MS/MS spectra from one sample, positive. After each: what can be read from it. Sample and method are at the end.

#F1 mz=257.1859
m/z: 257.1857 Int.: 34 C13H25N2O3+ (precursor)
m/z: 145.1334 Int.: 8 C7H17N2O+
m/z: 129.1022 Int.: 6 C6H13N2O+
m/z: 98.0964 Int.: 100 C6H12N+
m/z: 86.0964 Int.: 28 C5H12N+
m/z: 84.0808 Int.: 14 C5H10N+
m/z: 72.0811 Int.: 6 C4H10N+
m/z: 70.0654 Int.: 7 C4H8N+
Call: Likely formula C13H24N2O3 ([M+H]+, ion C13H25N2O3+). Estimated probability 0.94. It comes off at 115 s.

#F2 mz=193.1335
m/z: 193.1336 Int.: 5 C11H17N2O+ (precursor)
m/z: 137.1154 Int.: 4
m/z: 136.1121 Int.: 100 C9H14N+
m/z: 135.0440 Int.: 21
m/z: 58.0656 Int.: 7 C3H8N+
Call: Likely formula C11H16N2O ([M+H]+, ion C11H17N2O+). Estimated probability 0.96. It comes off at 116 s.

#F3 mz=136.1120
m/z: 136.1120 Int.: 100 C9H14N+ (precursor)
m/z: 119.0854 Int.: 16 C9H11+
m/z: 118.0651 Int.: 5
m/z: 117.0697 Int.: 4
m/z: 111.9689 Int.: 4
m/z: 109.0650 Int.: 4
m/z: 108.0808 Int.: 15 C7H10N+
m/z: 91.0543 Int.: 64 C7H7+
m/z: 90.9478 Int.: 3
m/z: 81.0701 Int.: 7 C6H9+
m/z: 79.0542 Int.: 5 C6H7+
m/z: 55.0184 Int.: 3
Call: Ion formula C9H14N+; adduct and structure open. Estimated probability 1.00. It comes off at 116 s.

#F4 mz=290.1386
m/z: 290.1373 Int.: 100 C16H20NO4+ (precursor)
m/z: 272.1275 Int.: 30 C16H18NO3+
m/z: 260.1274 Int.: 4 C15H18NO3+
m/z: 244.1332 Int.: 4 C15H18NO2+
m/z: 230.1177 Int.: 51 C14H16NO2+
m/z: 202.0860 Int.: 36 C12H12NO2+
m/z: 148.0609 Int.: 10 C5H10NO4+
m/z: 144.0807 Int.: 24 C10H10N+
m/z: 129.1024 Int.: 12
m/z: 120.0806 Int.: 13 C8H10N+
m/z: 86.0965 Int.: 20 C5H12N+
m/z: 84.0808 Int.: 25 C5H10N+
m/z: 72.0811 Int.: 11 C4H10N+
m/z: 70.0657 Int.: 24 C4H8N+
Call: Ion formula C16H20NO4+; adduct and structure open. Estimated probability 0.99. It comes off at 117 s.

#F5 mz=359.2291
m/z: 341.2186 Int.: 43 C16H29N4O4+
m/z: 242.1495 Int.: 18 C11H20N3O3+
m/z: 224.1395 Int.: 33 C11H18N3O2+
m/z: 214.1551 Int.: 31 C10H20N3O2+
m/z: 201.1233 Int.: 41 C9H17N2O3+
m/z: 197.1286 Int.: 71 C10H17N2O2+
m/z: 196.1445 Int.: 85 C10H18N3O+
m/z: 183.1129 Int.: 44 C9H15N2O2+
m/z: 132.1020 Int.: 56 C6H14NO2+
m/z: 118.0862 Int.: 94 C5H12NO2+
m/z: 86.0965 Int.: 98 C5H12N+
m/z: 84.0445 Int.: 30 C4H6NO+
m/z: 83.0605 Int.: 22 C4H7N2+
m/z: 72.0811 Int.: 100 C4H10N+
Call: Likely formula C16H30N4O5 ([M+H]+, ion C16H31N4O5+). Estimated probability 0.96. It comes off at 117 s.
Candidates for C16H30N4O5 [M+H]+, with the chance of each: Gln-Leu-Val, CC(C)CC(NC(=O)C(N)CCC(N)=O)C(=O)NC(C(=O)O)C(C)C: 6%; Gln-Ile-Val, CCC(C)C(NC(=O)C(N)CCC(N)=O)C(=O)NC(C(=O)O)C(C)C: 6%; other: 88%

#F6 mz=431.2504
m/z: 243.1337 Int.: 59 C11H19N2O4+
m/z: 223.1076 Int.: 12 C11H15N2O3+
m/z: 215.1390 Int.: 42 C10H19N2O3+
m/z: 189.1229 Int.: 30 C8H17N2O3+
m/z: 183.1131 Int.: 6 C9H15N2O2+
m/z: 136.0757 Int.: 8 C8H10NO+
m/z: 129.1024 Int.: 11 C6H13N2O+
m/z: 110.0713 Int.: 5 C5H8N3+
m/z: 102.0549 Int.: 7 C4H8NO2+
m/z: 90.0550 Int.: 8 C3H8NO2+
m/z: 86.0964 Int.: 100 C5H12N+
m/z: 84.0808 Int.: 9 C5H10N+
m/z: 72.0810 Int.: 44 C4H10N+
Call: Likely formula C19H34N4O7 ([M+H]+, ion C19H35N4O7+). Estimated probability 0.99. It comes off at 118 s.

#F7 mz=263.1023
m/z: 245.0917 Int.: 9 C13H13N2O3+
m/z: 221.0927 Int.: 25 C11H13N2O3+
m/z: 203.0816 Int.: 28 C11H11N2O2+
m/z: 175.0868 Int.: 49 C10H11N2O+
m/z: 158.0794 Int.: 7
m/z: 158.0603 Int.: 15 C10H8NO+
m/z: 157.0762 Int.: 100 C10H9N2+
m/z: 130.0650 Int.: 11 C9H8N+
m/z: 129.1022 Int.: 6
m/z: 120.0807 Int.: 23 C8H10N+
m/z: 116.0705 Int.: 27 C5H10NO2+
m/z: 86.0966 Int.: 11
m/z: 84.0808 Int.: 9 C5H10N+
m/z: 70.0656 Int.: 11 C4H8N+
Call: Likely formula C13H14N2O4 ([M+H]+, ion C13H15N2O4+). Estimated probability 0.97. It comes off at 119 s.
Candidates for C13H14N2O4 [M+H]+, with the chance of each: CC(=O)N1C(C(=O)O)CC2(O)c3ccccc3NC12: 40%; 2-acetamido-3-(2-oxo-1,3-dihydroindol-3-yl)propanoic acid, CC(=O)NC(CC1C(=O)Nc2ccccc21)C(=O)O: 16%; other: 44%

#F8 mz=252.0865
m/z: 210.1605 Int.: 27
m/z: 206.0816 Int.: 16 C11H12NO3+
m/z: 194.0812 Int.: 10 C10H12NO3+
m/z: 192.1017 Int.: 6
m/z: 192.0655 Int.: 44 C10H10NO3+
m/z: 146.0601 Int.: 28 C9H8NO+
m/z: 129.1026 Int.: 6
m/z: 118.0653 Int.: 10 C8H8N+
m/z: 108.0443 Int.: 100 C6H6NO+
m/z: 86.0965 Int.: 35
m/z: 85.0284 Int.: 16 C4H5O2+
m/z: 84.0809 Int.: 17 C5H10N+
m/z: 70.0655 Int.: 12 C4H8N+
m/z: 60.0560 Int.: 29
Call: Ion formula C12H14NO5+; adduct and structure open. Estimated probability 0.93. It comes off at 119 s.

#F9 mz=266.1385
m/z: 266.1378 Int.: 28 C14H20NO4+ (precursor)
m/z: 247.0706 Int.: 8
m/z: 215.1399 Int.: 6
m/z: 175.1189 Int.: 7
m/z: 148.0606 Int.: 9 C5H10NO4+
m/z: 130.0502 Int.: 7 C5H8NO3+
m/z: 119.0855 Int.: 52 C9H11+
m/z: 102.0549 Int.: 7 C4H8NO2+
m/z: 91.0542 Int.: 100 C7H7+
m/z: 86.0965 Int.: 58 C5H12N+
m/z: 84.0809 Int.: 7 C5H10N+
m/z: 84.0446 Int.: 7 C4H6NO+
m/z: 72.0810 Int.: 7 C4H10N+
m/z: 70.0653 Int.: 11 C4H8N+
Call: Ion formula C14H20NO4+; adduct and structure open. Estimated probability 1.00. It comes off at 120 s.

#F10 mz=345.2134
m/z: 311.1588 Int.: 10
m/z: 228.1342 Int.: 21 C10H18N3O3+
m/z: 214.1187 Int.: 22 C9H16N3O3+
m/z: 200.1393 Int.: 100 C9H18N3O2+
m/z: 186.1237 Int.: 90 C8H16N3O2+
m/z: 183.1130 Int.: 26 C9H15N2O2+
m/z: 169.0973 Int.: 19 C8H13N2O2+
m/z: 155.1179 Int.: 22 C8H15N2O+
m/z: 141.1022 Int.: 27 C7H13N2O+
m/z: 127.0865 Int.: 12 C6H11N2O+
m/z: 118.0862 Int.: 8 C5H12NO2+
m/z: 87.0554 Int.: 10 C3H7N2O+
m/z: 86.0965 Int.: 77 C5H12N+
m/z: 72.0810 Int.: 54 C4H10N+
Call: Likely formula C15H28N4O5 ([M+H]+, ion C15H29N4O5+). Estimated probability 0.99. It comes off at 120 s.

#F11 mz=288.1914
m/z: 171.1128 Int.: 21 C8H15N2O2+
m/z: 157.0972 Int.: 27 C7H13N2O2+
m/z: 143.1180 Int.: 80 C7H15N2O+
m/z: 132.1020 Int.: 11 C6H14NO2+
m/z: 129.1022 Int.: 100 C6H13N2O+
m/z: 118.0862 Int.: 11 C5H12NO2+
m/z: 86.0965 Int.: 64 C5H12N+
m/z: 84.0809 Int.: 5 C5H10N+
m/z: 72.0811 Int.: 41 C4H10N+
Call: Likely formula C13H25N3O4 ([M+H]+, ion C13H26N3O4+). Likely class: Carboxylic acids and derivatives. Estimated probability 0.96. It comes off at 122 s.
Candidates for C13H25N3O4 [M+H]+, with the chance of each: Gly-Val-Leu, CC(C)CC(NC(=O)C(NC(=O)CN)C(C)C)C(=O)O: 32%; Gly-Val-Ile, CCC(C)C(NC(=O)C(NC(=O)CN)C(C)C)C(=O)O: 7%; other: 61%

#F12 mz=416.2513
m/z: 398.2386 Int.: 18 C18H32N5O5+
m/z: 299.1704 Int.: 23 C13H23N4O4+
m/z: 207.1125 Int.: 16 C11H15N2O2+
m/z: 186.0873 Int.: 30 C7H12N3O3+
m/z: 168.0768 Int.: 37 C7H10N3O2+
m/z: 140.0821 Int.: 12 C6H10N3O+
m/z: 136.0756 Int.: 27 C8H10NO+
m/z: 129.1023 Int.: 11 C6H13N2O+
m/z: 118.0860 Int.: 15 C5H12NO2+
m/z: 86.0965 Int.: 100 C5H12N+
m/z: 84.0808 Int.: 17 C5H10N+
m/z: 84.0445 Int.: 11 C4H6NO+
m/z: 72.0811 Int.: 40 C4H10N+
m/z: 70.0654 Int.: 12 C4H8N+
Call: Likely formula C18H33N5O6 ([M+H]+, ion C18H34N5O6+). Estimated probability 0.95. It comes off at 122 s.

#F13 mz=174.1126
m/z: 151.9378 Int.: 6
m/z: 150.0143 Int.: 17
m/z: 122.0193 Int.: 10
m/z: 90.0550 Int.: 100 C3H8NO2+
m/z: 85.0649 Int.: 34 C5H9O+
m/z: 57.0704 Int.: 40 C4H9+
Call: Likely formula C8H15NO3 ([M+H]+, ion C8H16NO3+). Likely class: Carboxylic acids and derivatives. Estimated probability 0.94. It comes off at 122 s.
Candidates for C8H15NO3 [M+H]+, with the chance of each: isovalerylalanine, CC(C)CC(=O)NC(C)C(=O)O: 12%; 2-(pentanoylamino)propanoic acid, CCCCC(=O)NC(C)C(=O)O (in silico): 3%; other: 85%

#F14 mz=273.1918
m/z: 273.1918 Int.: 100 C12H25N4O3+ (precursor)
m/z: 256.1653 Int.: 17 C12H22N3O3+
m/z: 214.1439 Int.: 21 C11H20NO3+
m/z: 175.1192 Int.: 25 C6H15N4O2+
m/z: 158.0924 Int.: 41 C6H12N3O2+
m/z: 143.1177 Int.: 15 C7H15N2O+
m/z: 129.1021 Int.: 18 C6H13N2O+
m/z: 116.0708 Int.: 14 C5H10NO2+
m/z: 115.0867 Int.: 18 C5H11N2O+
m/z: 90.0550 Int.: 70 C3H8NO2+
m/z: 86.0965 Int.: 41 C5H12N+
m/z: 84.0808 Int.: 29 C5H10N+
m/z: 72.0810 Int.: 12 C4H10N+
m/z: 70.0654 Int.: 22 C4H8N+
Call: Likely formula C12H24N4O3 ([M+H]+, ion C12H25N4O3+). Likely class: Carboxylic acids and derivatives. Estimated probability 0.97. It comes off at 124 s.
Candidates for C12H24N4O3 [M+H]+, with the chance of each: Arg-C6:0, CCCCCC(=O)NC(CCCNC(=N)N)C(=O)O (in silico): 14%; other: 86%

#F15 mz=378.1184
m/z: 325.0701 Int.: 100 C18H13O6+
m/z: 301.0702 Int.: 23 C16H13O6+
m/z: 283.0594 Int.: 98 C16H11O5+
m/z: 233.0444 Int.: 60 C12H9O5+
m/z: 215.1392 Int.: 20
m/z: 163.0390 Int.: 68 C9H7O3+
m/z: 161.0597 Int.: 18 C10H9O2+
m/z: 137.0232 Int.: 61 C7H5O3+
m/z: 129.1022 Int.: 27
m/z: 110.0710 Int.: 21
m/z: 86.0965 Int.: 66
m/z: 84.0808 Int.: 43
m/z: 72.0811 Int.: 35
m/z: 70.0654 Int.: 52
Call: Ion formula C18H20NO8+; adduct and structure open. Estimated probability 0.99. It comes off at 128 s.

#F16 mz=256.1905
m/z: 256.1906 Int.: 100 C14H26NO3+ (precursor)
m/z: 250.9386 Int.: 6
m/z: 239.1477 Int.: 7
m/z: 238.1794 Int.: 12 C14H24NO2+
m/z: 232.9275 Int.: 10
m/z: 220.1696 Int.: 4 C14H22NO+
m/z: 210.0585 Int.: 8
m/z: 204.9335 Int.: 5
m/z: 133.0861 Int.: 5
m/z: 89.0598 Int.: 9
m/z: 86.0965 Int.: 9 C5H12N+
m/z: 84.0809 Int.: 8 C5H10N+
m/z: 70.0654 Int.: 6 C4H8N+
m/z: 60.0448 Int.: 6 C2H6NO+
Call: Ion formula C14H26NO3+; adduct and structure open. Estimated probability 0.92. It comes off at 128 s.

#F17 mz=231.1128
m/z: 231.1125 Int.: 16 C13H15N2O2+ (precursor)
m/z: 214.0862 Int.: 27 C13H12NO2+
m/z: 188.0706 Int.: 30 C11H10NO2+
m/z: 168.0808 Int.: 19 C12H10N+
m/z: 159.1005 Int.: 5
m/z: 158.0965 Int.: 100 C11H12N+
m/z: 154.0652 Int.: 7 C11H8N+
m/z: 146.0600 Int.: 11 C9H8NO+
m/z: 144.0809 Int.: 7 C10H10N+
m/z: 130.0651 Int.: 16 C9H8N+ indolylmethyl (quinolinium)
m/z: 74.0238 Int.: 6 C2H4NO2+
Call: C13H14N2O2, seen as [M+H]+. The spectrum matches Tetrahydroharman-3-carboxylic acid, CC1NC(C(=O)O)Cc2c1[nH]c1ccccc21 (MSI level 2). It comes off at 130 s.

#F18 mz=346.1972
m/z: 240.1344 Int.: 13 C11H18N3O3+
m/z: 229.1177 Int.: 18 C10H17N2O4+
m/z: 215.1026 Int.: 18 C9H15N2O4+
m/z: 201.1232 Int.: 100 C9H17N2O3+
m/z: 187.1076 Int.: 82 C8H15N2O3+
m/z: 156.0768 Int.: 12 C6H10N3O2+
m/z: 141.1021 Int.: 9 C7H13N2O+
m/z: 132.1017 Int.: 9 C6H14NO2+
m/z: 129.1020 Int.: 10 C6H13N2O+
m/z: 110.0713 Int.: 12 C5H8N3+
m/z: 86.0965 Int.: 57 C5H12N+
m/z: 84.0809 Int.: 13 C5H10N+
m/z: 72.0810 Int.: 46 C4H10N+
m/z: 70.0654 Int.: 12 C4H8N+
Call: Likely formula C15H27N3O6 ([M+H]+, ion C15H28N3O6+). Estimated probability 0.96. It comes off at 131 s.
Candidates for C15H27N3O6 [M+H]+, with the chance of each: Val-Asp-Ile, CCC(C)C(NC(=O)C(CC(=O)O)NC(=O)C(N)C(C)C)C(=O)O: 9%; Val-Asp-Leu, CC(C)CC(NC(=O)C(CC(=O)O)NC(=O)C(N)C(C)C)C(=O)O: 7%; other: 84%

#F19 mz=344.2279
m/z: 327.2010 Int.: 25 C14H31O8+
m/z: 177.1121 Int.: 14 C8H17O4+
m/z: 133.0859 Int.: 63 C6H13O3+
m/z: 89.0597 Int.: 100 C4H9O2+
Call: Best structure, with high confidence: heptaethylene glycol, OCCOCCOCCOCCOCCOCCOCCO (C14H30O8, [M+NH4]+). Estimated probability 0.96. It comes off at 133 s.
Candidates for C14H30O8 [M+NH4]+, with the chance of each: heptaethylene glycol, OCCOCCOCCOCCOCCOCCOCCO: 96%; other: 4%

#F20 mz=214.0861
m/z: 214.0871 Int.: 26 C13H12NO2+ (precursor)
m/z: 196.0759 Int.: 7 C13H10NO+
m/z: 172.0751 Int.: 7 C11H10NO+
m/z: 169.0867 Int.: 10
m/z: 168.0807 Int.: 100 C12H10N+
m/z: 154.0652 Int.: 45 C11H8N+
m/z: 149.9403 Int.: 8
m/z: 88.0758 Int.: 12
m/z: 86.0963 Int.: 8
m/z: 84.0807 Int.: 8
Call: Ion formula C13H12NO2+; adduct and structure open. Estimated probability 1.00. It comes off at 133 s.

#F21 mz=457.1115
m/z: 457.1117 Int.: 27 C17H22N4O9P+ (precursor)
m/z: 439.1011 Int.: 100 C17H20N4O8P+
m/z: 396.0940 Int.: 12 C16H19N3O7P+
m/z: 359.1351 Int.: 55 C17H19N4O5+
m/z: 341.1260 Int.: 13 C15H22N2O5P+
m/z: 243.0873 Int.: 77 C12H11N4O2+
m/z: 129.1024 Int.: 17
m/z: 117.0546 Int.: 21 C5H9O3+
m/z: 99.0441 Int.: 21 C5H7O2+
m/z: 86.0964 Int.: 19
m/z: 84.0808 Int.: 24 C5H10N+
m/z: 81.0336 Int.: 30 C5H5O+
m/z: 72.0811 Int.: 15 C4H10N+
m/z: 70.0654 Int.: 18 C4H8N+
Call: C17H21N4O9P, seen as [M+H]+. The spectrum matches flavin mononucleotide, Cc1cc2nc3c(=O)[nH]c(=O)nc-3n(CC(O)C(O)C(O)COP(=O)(O)O)c2cc1C (MSI level 2). It comes off at 134 s.

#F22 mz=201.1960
m/z: 201.1960 Int.: 66 C11H25N2O+ (precursor)
m/z: 184.1696 Int.: 43 C11H22NO+
m/z: 103.1229 Int.: 9 C5H15N2+
m/z: 99.0804 Int.: 11 C6H11O+
m/z: 86.0965 Int.: 100 C5H12N+
m/z: 71.0858 Int.: 9 C5H11+
Call: C11H24N2O, [M+H]+, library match (level 2). SMILES CCCCCC(=O)NCCCCCN. It comes off at 135 s.

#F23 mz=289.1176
m/z: 289.1176 Int.: 25 C15H17N2O4+ (precursor)
m/z: 272.0913 Int.: 47 C15H14NO4+
m/z: 226.0850 Int.: 8
m/z: 216.1020 Int.: 100 C13H14NO2+
m/z: 210.0915 Int.: 12 C14H12NO+
m/z: 188.0703 Int.: 10 C11H10NO2+
m/z: 180.0806 Int.: 15 C13H10N+
m/z: 170.0964 Int.: 53 C12H12N+
m/z: 129.1020 Int.: 15
m/z: 120.0807 Int.: 9 C8H10N+
m/z: 86.0965 Int.: 28 C5H12N+
m/z: 84.0809 Int.: 20 C5H10N+
m/z: 72.0810 Int.: 15 C4H10N+
m/z: 70.0654 Int.: 14 C4H8N+
Call: Ion formula C15H17N2O4+; adduct and structure open. Estimated probability 1.00. It comes off at 136 s.

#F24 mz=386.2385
m/z: 386.2414 Int.: 16 C16H36NO9+ (precursor)
m/z: 341.1808 Int.: 62 C14H29O9+
m/z: 177.1122 Int.: 16 C8H17O4+
m/z: 147.0653 Int.: 16 C6H11O4+
m/z: 133.0859 Int.: 67 C6H13O3+
m/z: 131.0702 Int.: 14 C6H11O3+
m/z: 129.1022 Int.: 17
m/z: 103.0390 Int.: 100 C4H7O3+
m/z: 89.0597 Int.: 63 C4H9O2+
m/z: 87.0442 Int.: 23 C4H7O2+
m/z: 86.0965 Int.: 31
m/z: 84.0809 Int.: 19
m/z: 72.0810 Int.: 21
m/z: 70.0654 Int.: 15
Call: Ion formula C16H36NO9+; adduct and structure open. Estimated probability 0.98. It comes off at 136 s.

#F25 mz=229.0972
m/z: 229.0971 Int.: 100 C13H13N2O2+ (precursor)
m/z: 206.0762 Int.: 8
m/z: 188.0692 Int.: 4
m/z: 184.0948 Int.: 7
m/z: 183.0916 Int.: 72 C12H11N2+
m/z: 86.0965 Int.: 6
m/z: 84.0810 Int.: 6
m/z: 70.0654 Int.: 3 C4H8N+
Call: Ion formula probably C13H13N2O2+. Estimated probability 0.76. It comes off at 137 s.
Candidates for C13H12N2O2 [M+H]+, with the chance of each: CC1=NC(C(=O)O)Cc2c1[nH]c1ccccc21: 32%; other: 68%

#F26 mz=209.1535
m/z: 209.1534 Int.: 27 C13H21O2+ (precursor)
m/z: 191.1428 Int.: 23 C13H19O+
m/z: 173.1327 Int.: 15 C13H17+
m/z: 163.1479 Int.: 20 C12H19+
m/z: 149.1325 Int.: 64 C11H17+
m/z: 147.1168 Int.: 11 C11H15+
m/z: 121.1008 Int.: 12 C9H13+
m/z: 109.1012 Int.: 60 C8H13+
m/z: 107.0855 Int.: 28 C8H11+
m/z: 95.0855 Int.: 100 C7H11+
m/z: 93.0698 Int.: 55 C7H9+
m/z: 81.0700 Int.: 91 C6H9+
m/z: 67.0546 Int.: 21 C5H7+
m/z: 60.0448 Int.: 11
Call: Ion formula C13H21O2+; adduct and structure open. Estimated probability 1.00. It comes off at 139 s.

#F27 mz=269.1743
m/z: 269.1743 Int.: 100 C15H25O4+ (precursor)
m/z: 251.1638 Int.: 35 C15H23O3+
m/z: 233.1535 Int.: 54 C15H21O2+
m/z: 215.1431 Int.: 24 C15H19O+
m/z: 193.1223 Int.: 25 C12H17O2+
m/z: 191.1429 Int.: 30 C13H19O+
m/z: 179.1066 Int.: 31 C11H15O2+
m/z: 173.1325 Int.: 24 C13H17+
m/z: 151.1117 Int.: 24 C10H15O+
m/z: 135.0803 Int.: 30 C9H11O+
m/z: 133.1011 Int.: 23 C10H13+
m/z: 107.0855 Int.: 24 C8H11+
m/z: 95.0855 Int.: 24 C7H11+
m/z: 81.0700 Int.: 21 C6H9+
Call: Ion formula C15H25O4+; adduct and structure open. Estimated probability 1.00. It comes off at 140 s.

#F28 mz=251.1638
m/z: 251.1638 Int.: 100 C15H23O3+ (precursor)
m/z: 233.1535 Int.: 61 C15H21O2+
m/z: 205.1587 Int.: 42 C14H21O+
m/z: 193.1222 Int.: 29 C12H17O2+
m/z: 173.1324 Int.: 41 C13H17+
m/z: 147.1167 Int.: 25 C11H15+
m/z: 145.1011 Int.: 28 C11H13+
m/z: 133.1011 Int.: 46 C10H13+
m/z: 119.0855 Int.: 25 C9H11+
m/z: 107.0855 Int.: 41 C8H11+
m/z: 105.0698 Int.: 29 C8H9+
m/z: 95.0855 Int.: 52 C7H11+
m/z: 93.0698 Int.: 37 C7H9+
m/z: 81.0700 Int.: 43 C6H9+
Call: Ion formula C15H23O3+; adduct and structure open. Estimated probability 1.00. Co-elutes with F27, which gives this ion as a fragment: possibly formed in the source. It comes off at 140 s.

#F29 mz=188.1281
m/z: 170.1175 Int.: 48 C9H16NO2+
m/z: 134.0363 Int.: 7
m/z: 125.0309 Int.: 5
m/z: 104.0706 Int.: 41 C4H10NO2+
m/z: 86.0601 Int.: 100 C4H8NO+
m/z: 85.0648 Int.: 22 C5H9O+
m/z: 57.0703 Int.: 16 C4H9+
Call: Likely formula C9H17NO3 ([M+H]+, ion C9H18NO3+). Estimated probability 0.94. It comes off at 144 s.

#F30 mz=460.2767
m/z: 314.2068 Int.: 9 C15H28N3O4+
m/z: 260.1602 Int.: 54 C11H22N3O4+
m/z: 243.1336 Int.: 8 C11H19N2O4+
m/z: 201.1232 Int.: 50 C9H17N2O3+
m/z: 173.1285 Int.: 79 C8H17N2O2+
m/z: 147.0764 Int.: 100 C5H11N2O3+
m/z: 130.0498 Int.: 39 C5H8NO3+
m/z: 129.1022 Int.: 12 C6H13N2O+
m/z: 87.0554 Int.: 5 C3H7N2O+
m/z: 86.0965 Int.: 94 C5H12N+
m/z: 84.0809 Int.: 9 C5H10N+
m/z: 84.0444 Int.: 6 C4H6NO+
m/z: 72.0810 Int.: 6 C4H10N+
m/z: 70.0654 Int.: 5 C4H8N+
Call: Likely formula C20H37N5O7 ([M+H]+, ion C20H38N5O7+). Estimated probability 0.99. It comes off at 144 s.

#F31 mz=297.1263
m/z: 297.1244 Int.: 6 C14H21N2O3S+ (precursor)
m/z: 232.9287 Int.: 6
m/z: 166.0862 Int.: 13 C9H12NO2+
m/z: 136.0758 Int.: 6
m/z: 129.1021 Int.: 16
m/z: 120.0808 Int.: 22 C8H10N+
m/z: 104.0528 Int.: 100 C4H10NS+
m/z: 87.0441 Int.: 19
m/z: 86.0965 Int.: 27 C5H12N+
m/z: 84.0808 Int.: 18 C5H10N+
m/z: 72.0810 Int.: 10 C4H10N+
m/z: 70.0654 Int.: 11 C4H8N+
m/z: 61.0110 Int.: 10 C2H5S+
m/z: 56.0499 Int.: 40 C3H6N+
Call: Tentative: H-Met-Phe-OH (C14H20N2O3S, [M+H]+), CSCCC(N)C(=O)NC(Cc1ccccc1)C(=O)O, or a close isomer. It comes off at 145 s.

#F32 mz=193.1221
m/z: 193.1222 Int.: 15 C12H17O2+ (precursor)
m/z: 175.1118 Int.: 7 C12H15O+
m/z: 147.1168 Int.: 7 C11H15+
m/z: 135.0439 Int.: 5 C8H7O2+
m/z: 134.1044 Int.: 4
m/z: 133.1011 Int.: 100 C10H13+
m/z: 131.0855 Int.: 9 C10H11+
m/z: 105.0698 Int.: 10 C8H9+
m/z: 91.0542 Int.: 13 C7H7+
Call: Ion formula C12H17O2+; adduct and structure open. Estimated probability 1.00. It comes off at 148 s.

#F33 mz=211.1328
m/z: 211.1318 Int.: 25 C12H19O3+ (precursor)
m/z: 193.1223 Int.: 27 C12H17O2+
m/z: 175.1118 Int.: 10 C12H15O+
m/z: 155.0703 Int.: 18 C8H11O3+
m/z: 151.1117 Int.: 60 C10H15O+
m/z: 147.1168 Int.: 23 C11H15+
m/z: 133.1012 Int.: 100 C10H13+
m/z: 131.0855 Int.: 8 C10H11+
m/z: 109.0647 Int.: 10 C7H9O+
m/z: 105.0699 Int.: 12 C8H9+
m/z: 93.0699 Int.: 13 C7H9+
m/z: 91.0542 Int.: 12 C7H7+
m/z: 81.0700 Int.: 8 C6H9+
m/z: 69.0701 Int.: 11 C5H9+
Call: Neutral formula C12H18O3 ([M+H]+); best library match Jasmonic acid, SMILES CCC=CCC1C(=O)CCC1CC(=O)O. It comes off at 149 s.

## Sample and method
Organism: Homo sapiens
Instrument: Q Exactive
This injection: material: stool; treatment: stored in buffer; method: C18 RP UHPLC positive, Q Exactive
Study: Neurogerm Core buffer-stored samples.
Accession: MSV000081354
